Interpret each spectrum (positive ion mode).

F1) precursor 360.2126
70.0654	5	C4H8N+
86.0966	3
154.0862	52	C8H12NO2+
171.1126	5	C8H15N2O2+
172.0967	100	C8H14NO3+
173.1002	4
189.1229	6	C8H17N2O3+
342.2025	5	C16H28N3O5+
343.1838	5
360.2130	47	C16H30N3O6+ (precursor)
Interpretation: Ion formula probably C16H30N3O6+. Observed at 37 s.

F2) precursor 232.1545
70.0652	15	C4H8N+
72.0810	19	C4H10N+
74.0601	9	C3H8NO+
85.0285	54	C4H5O2+
86.0965	100	C5H12N+
117.0546	16	C5H9O3+
186.1316	17
186.9907	32
205.0018	9
232.1550	16	C11H22NO4+ (precursor)
Interpretation: The ion is C11H22NO4+. Observed at 41 s.

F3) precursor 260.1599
70.0653	53	C4H8N+
83.0605	50	C4H7N2+
84.0445	61	C4H6NO+
86.0964	80	C5H12N+
129.0657	21	C5H9N2O2+
132.1018	63	C6H14NO2+
196.1442	20	C10H18N3O+
197.1283	100	C10H17N2O2+
242.1498	99	C11H20N3O3+
243.1336	53	C11H19N2O4+
Interpretation: C11H22N3O4+; most likely C11H21N3O4 as [M+H]+. No structure assigned. Likely class: Carboxylic acids and derivatives. Observed at 32 s.
Ranked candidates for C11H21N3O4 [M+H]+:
  Gln-Ile, CCC(C)C(NC(=O)C(N)CCC(N)=O)C(=O)O, p=10%
  Gln-Leu, CC(C)CC(NC(=O)C(N)CCC(N)=O)C(=O)O, p=6%
  other, p=84%

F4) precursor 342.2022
70.0653	12	C4H8N+
105.0332	6	C7H5O+
110.0713	3	C5H8N3+
153.1020	3	C8H13N2O+
154.0862	38	C8H12NO2+
163.0755	7	C10H11O2+
171.1126	62	C8H15N2O2+
172.0966	29	C8H14NO3+
342.2022	100	C16H28N3O5+ (precursor)
Interpretation: Ion formula probably C16H28N3O5+. Observed at 34 s.

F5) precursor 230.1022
70.0653	10	C4H8N+
84.9599	7
115.0389	22	C5H7O3+
116.0703	7	C5H10NO2+
124.0755	6	C7H10NO+
138.0912	7	C8H12NO+
142.1562	6
166.0863	100	C9H12NO2+
184.0969	31	C9H14NO3+
197.2545	6
Interpretation: C10H16NO5+; most likely C10H15NO5 as [M+H]+. No structure assigned. Observed at 86 s.
Ranked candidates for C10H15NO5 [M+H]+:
  1-(4-carboxybutanoyl)pyrrolidine-2-carboxylic acid, O=C(O)CCCC(=O)N1CCCC1C(=O)O, p=36%
  other, p=64%

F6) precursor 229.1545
70.0654	66	C4H8N+
86.0965	84	C5H12N+
110.0713	9
116.0706	100	C5H10NO2+
125.1073	21	C7H13N2+
126.0913	44	C7H12NO+
143.1180	9	C7H15N2O+
165.0549	6
185.1284	47	C9H17N2O2+
229.1544	22	C11H21N2O3+ (precursor)
Interpretation: C11H21N2O3+; most likely C11H20N2O3 as [M+H]+. No structure assigned. Likely class: Carboxylic acids and derivatives. Observed at 39 s.

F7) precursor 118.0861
55.0547	17	C4H7+
56.0499	12	C3H6N+
58.0655	6	C3H8N+
59.0496	4	C3H7O+
59.0733	8
72.0810	6	C4H10N+
83.0492	7	C5H7O+
100.0756	10	C5H10NO+
101.0597	34	C5H9O2+
118.0862	100	C5H12NO2+ (precursor)
Interpretation: Formula C5H11NO2, ion [M+H]+. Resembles 5-aminopentanoate (NCCCCC(=O)O) but not peak for peak; possibly an isomer. The isomer 3-Amino-2,2-dimethylpropanoic acid (CC(C)(CN)C(=O)O) fits about as well. (Carboxylic acids and derivatives). Observed at 35 s.

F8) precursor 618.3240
70.0655	70	C4H8N+
126.0546	42	C6H8NO2+
127.0867	76	C6H11N2O+
155.0814	100	C7H11N2O2+
173.0921	55	C7H13N2O3+
252.1335	35	C12H18N3O3+
270.1445	89	C12H20N3O4+
349.1884	34
367.1979	51	C17H27N4O5+
464.2497	81	C22H34N5O6+
Interpretation: C29H44N7O8+; most likely C29H43N7O8 as [M+H]+. No structure assigned. Likely class: Polypeptides. Observed at 39 s.
Ranked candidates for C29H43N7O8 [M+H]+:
  NCC(=O)N1CCCC1C(=O)N1CCCC1C(=O)N1CCCC1C(=O)N1CCCC1C(=O)N1CCCC1C(=O)NCC(=O)O (in silico), p=20%
  other, p=80%

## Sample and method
Species: Homo sapiens
Mass spectrometer: Q Exactive
Study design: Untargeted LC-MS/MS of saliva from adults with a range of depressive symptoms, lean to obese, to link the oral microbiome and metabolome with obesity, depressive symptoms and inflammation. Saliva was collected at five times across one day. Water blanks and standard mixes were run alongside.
Sample metadata: time: 12:00 h; extract: 80% methanol; material: saliva
Dataset: SEED - Saliva Dataset
Tags: saliva, human, SEED
